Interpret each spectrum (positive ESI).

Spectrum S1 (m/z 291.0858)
103.0397	8	C4H7O3+ (loss of C11H8O3)
123.0430	29	C7H7O2+ (loss of C8H8O4)
133.0845	8
135.1223	8
139.0386	100	C7H7O3+ (loss of C8H8O3)
140.0397	13
141.0654	7
147.0451	21	C9H7O2+ (loss of C6H8O4)
151.1001	24
156.0677	8
165.0558	41
166.9866	7
182.0531	10
194.0943	7
195.1038	7
199.0922	9
202.0598	16
203.0983	8
207.0664	14	C11H11O4+ (loss of C4H4O2)
210.0299	8
239.0977	10
247.0634	11
249.1741	8
250.9945	10
251.0385	7
251.1362	10
252.0381	9
258.0162	9
259.0615	8	C14H11O5+ (loss of CH4O)
260.0705	13
269.0859	8
272.0699	10
273.0835	9
273.1285	7
289.1393	7
291.0860	79	C15H15O6+ (precursor)
Result: Ion formula C15H15O6+; adduct and structure open. Class: Flavonoids. Estimated probability 0.99. RT 1.0 min.
Candidates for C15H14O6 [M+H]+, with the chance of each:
- epicatechin, Oc1cc(O)c2c(c1)OC(c1ccc(O)c(O)c1)C(O)C2 29%
- none of these 71%

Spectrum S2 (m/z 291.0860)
89.0593	8	C4H9O2+
97.0643	9	C6H9O+ (loss of C9H6O5)
123.0433	28	C7H7O2+ (loss of C8H8O4)
123.0657	8
123.8764	7
127.1146	8
133.0872	8
136.0692	9
139.0383	100	C7H7O3+ (loss of C8H8O3)
139.1171	7
140.0396	16
146.0509	10
147.0426	9
151.0345	9
157.1176	8
165.0540	23	C9H9O3+ (loss of C6H6O3)
171.0288	8	C7H7O5+ (loss of C8H8O)
171.0548	8
181.0508	15	C9H9O4+ (loss of C6H6O2)
194.0112	8
199.0446	8
207.0631	20
207.0986	10
215.0236	10
228.1410	8
229.2233	7
238.0998	8
250.1574	8
251.0386	11
263.0898	8	C14H15O5+ (loss of CO)
267.0776	8
269.0534	9
273.0834	8
280.0819	8
285.0446	8
291.0845	28	C15H15O6+ (precursor)
Result: Ion formula C15H15O6+; adduct and structure open. Class: Flavonoids. Estimated probability 1.00. RT 1.1 min.
Candidates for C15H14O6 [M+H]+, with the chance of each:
- epicatechin, Oc1cc(O)c2c(c1)OC(c1ccc(O)c(O)c1)C(O)C2 32%
- 3`,4,4`,5,7-Pentahydroxyflavan, Oc1cc(O)c2c(c1)OC(c1ccc(O)c(O)c1)CC2O 5%
- Robinetinidol, Oc1ccc2c(c1)OC(c1cc(O)c(O)c(O)c1)C(O)C2 3%
- none of these 60%

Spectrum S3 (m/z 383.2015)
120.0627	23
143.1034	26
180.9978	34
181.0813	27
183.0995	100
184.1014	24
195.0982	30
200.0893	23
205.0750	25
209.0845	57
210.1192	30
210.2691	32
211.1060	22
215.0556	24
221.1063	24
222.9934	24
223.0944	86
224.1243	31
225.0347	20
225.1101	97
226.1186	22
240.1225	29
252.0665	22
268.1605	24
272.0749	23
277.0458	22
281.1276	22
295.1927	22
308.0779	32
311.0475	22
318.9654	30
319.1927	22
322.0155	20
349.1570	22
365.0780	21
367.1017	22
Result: Not annotated. RT 2.0 min.

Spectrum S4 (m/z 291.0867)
89.0591	6
97.0667	3
101.0576	2
103.0398	2
123.0438	46	C7H7O2+ (loss of C8H8O4)
124.0463	7
127.0406	3
139.0387	100	C7H7O3+ (loss of C8H8O3)
140.0415	11
143.0499	2	C10H7O+ (loss of C5H8O5)
143.1059	2
147.0424	23
148.0526	3
151.0373	6
151.0944	4
158.0711	3
160.0921	2
161.0573	9
165.0543	30	C9H9O3+ (loss of C6H6O3)
166.0570	4
169.0496	5	C8H9O4+ (loss of C7H6O2)
170.0475	3
179.0702	4	C10H11O3+ (loss of C5H4O3)
181.0494	4	C9H9O4+ (loss of C6H6O2)
189.0531	3
203.0701	3
206.0928	3
207.0653	11	C11H11O4+ (loss of C4H4O2)
208.0624	3
220.0878	2
249.0773	4	C13H13O5+ (loss of C2H2O)
267.0388	2
273.0759	7	C15H13O5+ (loss of H2O)
278.1490	2
288.1748	3
291.0872	61	C15H15O6+ (precursor)
Result: C15H14O6, [M+H]+: epicatechin or an isomer (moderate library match). Oc1cc(O)c2c(c1)OC(c1ccc(O)c(O)c1)C(O)C2 Alternative with the same formula: 3`,4,4`,5,7-Pentahydroxyflavan (Oc1cc(O)c2c(c1)OC(c1ccc(O)c(O)c1)CC2O). RT 2.4 min.

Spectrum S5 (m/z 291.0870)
123.0440	48	C7H7O2+ (loss of C8H8O4)
124.0463	4
127.0394	2	C6H7O3+ (loss of C9H8O3)
139.0394	100	C7H7O3+ (loss of C8H8O3)
140.0414	8
147.0435	15	C9H7O2+ (loss of C6H8O4)
151.0367	2
161.0588	5	C10H9O2+ (loss of C5H6O4)
163.0424	3
165.0543	26	C9H9O3+ (loss of C6H6O3)
166.0600	2
169.0505	3	C8H9O4+ (loss of C7H6O2)
179.0699	2	C10H11O3+ (loss of C5H4O3)
181.0486	3	C9H9O4+ (loss of C6H6O2)
189.0516	3
207.0638	12	C11H11O4+ (loss of C4H4O2)
208.0647	2
249.0748	2	C13H13O5+ (loss of C2H2O)
273.0760	6	C15H13O5+ (loss of H2O)
291.0876	58	C15H15O6+ (precursor)
Result: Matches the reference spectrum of epicatechin. Formula C15H14O6, ion [M+H]+, structure Oc1cc(O)c2c(c1)OC(c1ccc(O)c(O)c1)C(O)C2. The spectrum does not separate it from 3`,4,4`,5,7-Pentahydroxyflavan (Oc1cc(O)c2c(c1)OC(c1ccc(O)c(O)c1)CC2O). Belongs to Phenylpropanoids and polyketides > Flavonoids. RT 2.6 min.

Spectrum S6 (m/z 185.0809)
75.0470	2
81.0706	2	C6H9+ (loss of C3H4O4)
87.0279	2
95.0128	2	C5H3O2+ (loss of C4H10O2)
96.0450	2
97.0643	4	C6H9O+ (loss of C3H4O3)
107.0496	2	C7H7O+ (loss of C2H6O3)
107.0817	2
109.0656	3	C7H9O+ (loss of C2H4O3)
110.0385	5
121.0620	2
121.0987	3
123.0804	3	C8H11O+ (loss of CH2O3)
125.0603	7	C7H9O2+ (loss of C2H4O2)
126.0645	3
127.0375	2
127.0752	2	C7H11O2+ (loss of C2H2O2)
137.0986	2
139.0374	2
139.0748	2	C8H11O2+ (loss of CH2O2)
148.0779	2
151.0782	3
153.0540	32	C8H9O3+ (loss of CH4O)
154.0612	14
155.0295	4
156.1327	2
161.9691	2
166.0913	2
167.0683	3
167.1084	6
169.0509	2
169.0866	6
170.0572	11	C8H10O4+•
176.0731	2
181.0140	2
185.0815	100	C9H13O4+ (precursor)
Result: Ion formula C9H13O4+; adduct and structure open. May be an in-source fragment. Estimated probability 1.00. RT 2.6 min.

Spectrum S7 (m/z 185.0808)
79.0569	3
81.0706	3	C6H9+ (loss of C3H4O4)
85.0667	3
86.0606	3
86.0956	3
91.0592	3
96.0507	3
101.0575	2
108.0888	3
110.0357	5	C6H6O2+•
112.0808	2
123.0475	3
123.0794	8
123.1142	3
125.0615	16
125.0940	5
126.0611	4
139.0374	3
140.0455	3
141.0916	6	C8H13O2+ (loss of CO2)
151.0728	6
153.0550	46	C8H9O3+ (loss of CH4O)
154.0616	27	C8H10O3+•
155.0629	3
157.0827	4
157.1251	3
159.0724	3
161.0156	3
163.0385	3
165.0322	3
166.0979	2
167.1048	12
169.0849	8
169.1309	2
170.0563	15	C8H10O4+•
185.0816	100	C9H13O4+ (precursor)
Result: Ion formula C9H13O4+; adduct and structure open. Class: Phenols. May be an in-source fragment. Estimated probability 1.00. RT 2.7 min.

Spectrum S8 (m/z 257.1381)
75.0470	17
99.0453	8
103.0741	11
105.0697	10	C8H9+ (loss of C5H12O5)
107.0517	8
111.0779	7
113.0620	7
114.0917	7
133.0649	43	C9H9O+ (loss of C4H12O4)
134.0720	11	C9H10O+•
137.0598	65	C8H9O2+ (loss of C5H12O3)
142.1041	8
159.1026	8	C8H15O3+ (loss of C5H6O2)
163.0742	11
165.0906	100	C10H13O2+ (loss of C3H8O3)
166.0959	11
171.1017	8	C9H15O3+ (loss of C4H6O2)
173.0969	9	C12H13O+ (loss of CH8O4)
181.0916	20
182.1043	7
183.0995	37
184.1088	10
187.0388	7
189.0945	7
193.0906	8
209.1184	11	C12H17O3+ (loss of CH4O2)
211.1360	11
221.1185	12	C13H17O3+ (loss of 2 H2O)
221.1516	14
237.1346	7
238.0632	7
239.1258	10
240.1273	13
241.1068	7	C12H17O5+ (loss of CH4)
241.1413	10
257.1390	46	C13H21O5+ (precursor)
Result: Ion formula C13H21O5+; adduct and structure open. Estimated probability 0.93. RT 2.7 min.

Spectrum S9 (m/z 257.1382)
93.0681	6
95.0479	7
99.0409	8
105.0698	13	C8H9+ (loss of C5H12O5)
117.0517	9
122.1015	7
123.1208	6
125.0929	6
127.0768	14
133.0641	52	C9H9O+ (loss of C4H12O4)
134.0636	10
137.0600	100	C8H9O2+ (loss of C5H12O3)
138.0610	9
139.0780	7
141.0902	7	C8H13O2+ (loss of C5H8O3)
151.0730	6
153.0884	6
155.1074	8	C9H15O2+ (loss of C4H6O3)
163.0738	9
165.0901	57	C10H13O2+ (loss of C3H8O3)
166.0956	15
175.0729	9
179.1046	6
181.0840	15
183.1017	44	C10H15O3+ (loss of C3H6O2)
197.1169	6	C11H17O3+ (loss of C2H4O2)
205.1229	7
213.1531	7
221.0797	8
221.1174	17	C13H17O3+ (loss of 2 H2O)
223.1299	9
229.1209	7
239.1262	25
239.1615	6
241.1442	12
257.1376	37	C13H21O5+ (precursor)
Result: Likely formula C13H20O5 ([M+H]+, ion C13H21O5+). Estimated probability 0.94. RT 2.7 min.
Candidates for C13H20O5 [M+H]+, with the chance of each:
- 2-[4-(3-Hydroxypropyl)-2-methoxyphenoxy]-1,3-propanediol, COc1cc(CCCO)ccc1OC(CO)CO 17%
- none of these 83%

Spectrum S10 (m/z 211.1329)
81.0679	20
86.0698	14
89.0575	12
93.0697	35	C7H9+ (loss of C5H10O3)
95.0486	51	C6H7O+ (loss of C6H12O2)
95.0846	22	C7H11+ (loss of C5H8O3)
96.0488	13
99.0443	48	C5H7O2+ (loss of C7H12O)
109.0599	12
110.1051	13
123.0784	15
130.0792	13
135.0795	18	C9H11O+ (loss of C3H8O2)
135.1108	11
136.1179	11
147.1099	11
150.1322	11
151.0393	16
151.1115	17	C10H15O+ (loss of C2H4O2)
153.0905	64	C9H13O2+ (loss of C3H6O)
157.1001	12	C12H13+ (loss of 3 H2O)
166.1322	11
167.0714	11	C9H11O3+ (loss of C3H8)
168.1189	15
169.1223	37	C10H17O2+ (loss of C2H2O)
170.0945	11
170.1278	11
171.1094	13
175.1140	16
177.1139	11
183.0820	12
192.1008	11
193.0488	11
193.1200	23
195.1010	22	C11H15O3+ (loss of CH4)
211.1344	100	C12H19O3+ (precursor)
Result: Ion formula C12H19O3+; adduct and structure open. May be an in-source fragment. Estimated probability 0.99. RT 2.8 min.

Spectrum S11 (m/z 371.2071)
105.0657	10
109.0630	15
114.0959	9
116.1084	10
121.1010	15	C9H13+
123.0788	10
125.0631	9
133.1011	53	C10H13+
134.1030	15
135.0819	12
137.0958	56	C9H13O+
143.0929	10
143.1106	9
147.1172	9	C11H15+
149.1308	16
157.1076	12
173.1334	14	C13H17+ (loss of C6H14O7)
181.0899	10
187.1121	9	C13H15O+ (loss of C6H16O6)
191.1420	62	C13H19O+ (loss of C6H12O6)
192.1429	14
202.1221	12
209.0803	10	C11H13O4+ (loss of C8H18O3)
209.1532	100	C13H21O2+ (loss of C6H10O5)
210.1602	9
219.0684	9
221.1596	9
277.1425	9	C16H21O4+ (loss of C3H10O3)
284.1156	11
292.1276	10
292.1572	9
334.1323	10
368.0814	11
369.1361	13
369.2263	13
369.2867	10
Result: Ion formula C19H31O7+; adduct and structure open. Estimated probability 0.96. RT 2.9 min.

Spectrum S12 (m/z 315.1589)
97.0646	16	C6H9O+
99.0424	12
105.0667	8
107.0480	13
108.0516	9
109.0334	8
113.0577	10
123.0745	9
125.0578	10
131.0484	8	C9H7O+ (loss of C10H16O3)
133.0645	15	C9H9O+ (loss of C10H14O3)
135.0808	13	C9H11O+ (loss of C10H12O3)
141.0911	8	C8H13O2+ (loss of C11H10O2)
149.0593	17	C9H9O2+ (loss of C10H14O2)
159.0774	8
181.0871	10	C10H13O3+ (loss of C9H10O)
199.0747	13	C13H11O2+ (loss of C6H12O2)
200.0770	8
202.1051	8
211.0757	92	C14H11O2+ (loss of C5H12O2)
212.0793	15
213.1281	10	C15H17O+ (loss of C4H6O3)
225.0924	52	C15H13O2+ (loss of C4H10O2)
237.0877	29
238.0950	8
241.0855	20	C15H13O3+ (loss of C4H10O)
242.0817	12
254.1210	10
279.1367	100	C19H19O2+ (loss of 2 H2O)
280.1385	35
281.1572	11
297.1530	34
299.1545	9
313.1701	8
313.2049	10
313.2342	11
Result: Likely formula C19H22O4 ([M+H]+, ion C19H23O4+). Estimated probability 0.92. RT 3.1 min.
Candidates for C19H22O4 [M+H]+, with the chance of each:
- Oc1ccc2cc1Oc1ccc(cc1)CCC(O)CC(O)CC2 31%
- Oc1ccc2cc1Oc1ccc(cc1)CCCCC(O)C(O)C2 (in silico) 4%
- Oc1ccc2cc1Oc1ccc(cc1)C(O)CCCC(O)CC2 4%
- Oc1ccc2cc1Oc1ccc(cc1)C(O)CC(O)CCCC2 3%
- none of these 58%

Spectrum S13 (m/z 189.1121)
81.0652	6
83.0462	5
83.0848	10	C6H11+ (loss of C3H6O4)
85.0272	6
95.0856	9	C7H11+ (loss of C2H6O4)
97.0995	36
99.0798	6	C6H11O+ (loss of C3H6O3)
101.0957	6	C6H13O+ (loss of C3H4O3)
103.0357	6
109.1060	5
119.1029	10
125.0958	41	C8H13O+ (loss of CH2O2 + H2O)
129.0677	5
129.1332	7
130.0876	9
133.1009	10
135.0825	8
137.0984	7
140.1202	6
143.1068	11	C8H15O2+ (loss of CH2O2)
147.1003	5
147.1183	6
148.1148	7
149.1424	6
149.9618	5
153.0889	6
157.0618	11
159.0799	9
165.9760	5
167.9607	6
167.9780	6
170.1195	5
171.1019	96	C9H15O3+ (loss of H2O)
172.1049	7
173.1220	9
189.1122	100	C9H17O4+ (precursor)
Result: Ion formula C9H17O4+; adduct and structure open. Estimated probability 1.00. RT 3.3 min.

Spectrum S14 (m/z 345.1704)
97.0637	7
99.0424	9
123.0483	6
131.0500	11	C9H7O+
133.0640	18	C9H9O+
135.0817	9
137.0596	100	C8H9O2+
138.0658	13
139.0354	9
140.0499	7
145.0534	7
145.0702	12
149.0935	11
153.0901	12	C9H13O2+ (loss of C11H12O3)
163.0761	29	C10H11O2+ (loss of C10H14O3)
169.0899	7
174.0715	8
177.0890	8
181.0490	21	C9H9O4+ (loss of C11H16O)
182.0515	14
191.1204	7
199.0594	8	C9H11O5+ (loss of C11H14)
213.0578	6
239.1061	8	C16H15O2+ (loss of C4H10O3)
245.1895	8	C17H25O+ (loss of C3O4)
247.1640	10
257.0852	7
271.1384	6
295.1361	8
301.1632	8
309.1729	7
311.1639	8
326.2236	7
328.1672	8
343.1161	8
343.1679	6
Result: Ion formula C20H25O5+; adduct and structure open. Estimated probability 1.00. RT 3.3 min.
Candidates, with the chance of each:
- Secoisolariciresinol, COc1cc(CC(CO)C(CO)Cc2ccc(O)c(OC)c2)ccc1O as [M+H-H2O]+ 19%
- 3,4-Divanillyltetrahydrofuran, COc1cc(CC2COCC2Cc2ccc(O)c(OC)c2)ccc1O as [M+H]+ 8%
- none of these 73%

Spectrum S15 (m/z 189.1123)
91.0556	8
95.0850	8	C7H11+ (loss of C2H6O4)
97.0648	8	C6H9O+ (loss of C3H8O3)
97.1024	53
98.1023	16
99.0813	8	C6H11O+ (loss of C3H6O3)
101.0577	7
101.0952	20	C6H13O+ (loss of C3H4O3)
106.0852	7
107.0850	25	C8H11+ (loss of CH6O4)
113.0967	9	C7H13O+ (loss of C2H4O3)
121.0978	9
125.0953	57	C8H13O+ (loss of CH2O2 + H2O)
126.0980	15
127.1111	9	C8H15O+ (loss of CH2O3)
130.0839	24
133.0992	26
135.0802	16	C9H11O+ (loss of 3 H2O)
135.1180	7
137.0967	11
143.1058	12	C8H15O2+ (loss of CH2O2)
144.1057	8
145.0773	7
147.1006	7	C7H15O3+ (loss of C2H2O)
149.1330	8
153.0904	22	C9H13O2+ (loss of 2 H2O)
161.0950	7
165.1117	8
167.9669	8
169.0744	10
170.1541	8
171.1024	98	C9H15O3+ (loss of H2O)
172.1044	22
173.1304	17
177.0931	8
189.1121	100	C9H17O4+ (precursor)
Result: Ion formula C9H17O4+; adduct and structure open. Estimated probability 1.00. RT 3.3 min.
Candidates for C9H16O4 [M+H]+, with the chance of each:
- Azelaic acid, O=C(O)CCCCCCCC(=O)O 24%
- none of these 76%

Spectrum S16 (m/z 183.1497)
85.0645	2
100.0697	2
105.0699	2
123.0791	3
127.0125	2
133.0571	2
147.0798	3
156.1383	100	C9H18NO+ (loss of HCN)
157.1414	13
165.0889	3
165.1305	2
183.1498	71	C10H19N2O+ (precursor)
Result: Ion formula C10H19N2O+; adduct and structure open. Estimated probability 0.97. RT 3.3 min.

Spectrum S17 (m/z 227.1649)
93.0688	5
95.0483	6	C6H7O+ (loss of C7H16O2)
95.0850	5	C7H11+ (loss of C6H12O3)
97.0615	6
99.0432	12	C5H7O2+ (loss of C8H16O)
99.0805	10	C6H11O+ (loss of C7H12O2)
107.0850	11	C8H11+ (loss of C5H12O3)
109.1007	42	C8H13+ (loss of C5H10O3)
110.1060	6
111.0791	4
121.1006	7	C9H13+ (loss of C4H10O3)
123.0814	31	C8H11O+ (loss of C5H12O2)
123.1143	7
125.0956	22	C8H13O+ (loss of C5H10O2)
127.0728	6
127.1124	57	C8H15O+ (loss of C5H8O2)
128.1165	4
131.0846	6	C10H11+ (loss of C3H12O3)
133.1016	12	C10H13+ (loss of C3H10O3)
135.0809	7
137.0983	5
139.1119	7	C9H15O+ (loss of C4H8O2)
141.0909	6	C8H13O2+ (loss of C5H10O)
149.1310	15
151.1117	35	C10H15O+ (loss of C3H8O2)
152.1145	6
153.0905	5	C9H13O2+ (loss of C4H10O)
163.1130	6
163.1503	6
167.1432	11	C11H19O+ (loss of C2H4O2)
169.1228	11	C10H17O2+ (loss of C3H6O)
173.1313	7
191.1442	24	C13H19O+ (loss of 2 H2O)
209.1546	100	C13H21O2+ (loss of H2O)
210.1576	11
227.1646	74	C13H23O3+ (precursor)
Result: Ion formula C13H23O3+; adduct and structure open. Estimated probability 1.00. RT 3.3 min.

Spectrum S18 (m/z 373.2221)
95.0850	4
107.0857	3
109.1007	12	C8H13+
119.0852	5	C9H11+
123.1150	2
133.1006	21	C10H13+
134.1048	3
135.0793	3
135.1163	18	C10H15+
136.1178	2
137.0955	16	C9H13O+
138.0996	3
149.1320	3
173.1330	3
175.1478	10	C13H19+ (loss of C6H14O7)
191.1428	32	C13H19O+ (loss of C6H14O6)
192.1472	7
193.1587	24	C13H21O+ (loss of C6H12O6)
194.1619	3
209.1534	15	C13H21O2+ (loss of C6H12O5)
210.1576	5
211.1695	100	C13H23O2+ (loss of C6H10O5)
212.1732	13
373.2211	2	C19H33O7+ (precursor)
Result: Ion formula C19H33O7+; adduct and structure open. Estimated probability 1.00. RT 3.4 min.

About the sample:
Listed for the study as a whole: Homo sapiens, environmental samples
MS platform: maXis
Preparation in this study: Swab samples extracted and analysed by LC-MS/MS on a maXis QTOF instrument; samples run in 96-well plates.
Sample: material: house floor surface
Study: Amazon skin and environmental samples
Tags: Amazon, skin, environment
Accession: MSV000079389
